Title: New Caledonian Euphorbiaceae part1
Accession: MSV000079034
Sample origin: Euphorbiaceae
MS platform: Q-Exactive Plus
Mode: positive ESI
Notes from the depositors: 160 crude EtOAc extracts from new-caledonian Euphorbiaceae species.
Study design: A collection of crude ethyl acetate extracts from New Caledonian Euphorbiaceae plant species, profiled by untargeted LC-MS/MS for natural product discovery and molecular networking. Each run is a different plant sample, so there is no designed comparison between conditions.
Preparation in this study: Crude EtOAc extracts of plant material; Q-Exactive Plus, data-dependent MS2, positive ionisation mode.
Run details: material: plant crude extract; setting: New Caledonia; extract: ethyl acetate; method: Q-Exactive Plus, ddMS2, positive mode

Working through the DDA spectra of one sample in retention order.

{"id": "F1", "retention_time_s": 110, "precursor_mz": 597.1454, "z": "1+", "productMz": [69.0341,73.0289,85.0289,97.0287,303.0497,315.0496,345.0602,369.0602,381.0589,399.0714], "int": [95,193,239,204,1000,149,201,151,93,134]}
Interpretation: Level 3: C26H28O16 | [M+H]+ | Quercetin-3-O-vicianoside or isomer | O=c1c(OC2OC(COC3OCC(O)C(O)C3O)C(O)C(O)C2O)c(-c2ccc(O)c(O)c2)oc2cc(O)cc(O)c12. (Phenylpropanoids and polyketides / Flavonoids).
Fragment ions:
  m/z 69.0341 C4H5O+
  m/z 73.0289 C3H5O2+
  m/z 85.0289 C4H5O2+
  m/z 97.0287 C5H5O2+
  m/z 303.0497 C15H11O7+

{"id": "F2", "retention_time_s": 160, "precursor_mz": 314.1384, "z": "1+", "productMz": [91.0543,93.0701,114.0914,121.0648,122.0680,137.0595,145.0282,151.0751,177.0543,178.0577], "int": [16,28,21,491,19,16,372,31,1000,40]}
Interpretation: Putatively feruloyltyramine (C18H19NO4, [M+H]+): COc1cc(C=CC(O)=NCCc2ccc(O)cc2)ccc1O. Belongs to Benzenoids > Phenols.
Fragment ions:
  m/z 93.0701 C7H9+
  m/z 121.0648 C8H9O+ (*CCc1ccc(O)cc1)
  m/z 145.0282 C9H5O2+
  m/z 177.0543 C10H9O3+

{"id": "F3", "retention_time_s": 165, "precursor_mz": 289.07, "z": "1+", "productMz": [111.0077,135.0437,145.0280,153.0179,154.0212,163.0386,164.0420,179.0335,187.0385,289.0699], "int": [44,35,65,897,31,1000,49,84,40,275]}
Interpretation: Putatively 3-(3,4-Dihydroxyphenyl)-1-(2,4,6-trihydroxyphenyl)prop-2-en-1-one (C15H12O6, [M+H]+): O=C(C=Cc1ccc(O)c(O)c1)c1c(O)cc(O)cc1O Could also be O=C1c2cc(O)cc(O)c2OCC1c1ccc(O)c(O)c1. Compound class: Phenylpropanoids and polyketides / Linear 1,3-diarylpropanoids.
Fragment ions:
  m/z 111.0077 C5H3O3+
  m/z 135.0437 C8H7O2+
  m/z 145.0280 C9H5O2+
  m/z 153.0179 C7H5O4+
  m/z 163.0386 C9H7O3+
  m/z 179.0335 C9H7O4+
  m/z 187.0385 C11H7O3+
  m/z 289.0699 C15H13O6+ precursor
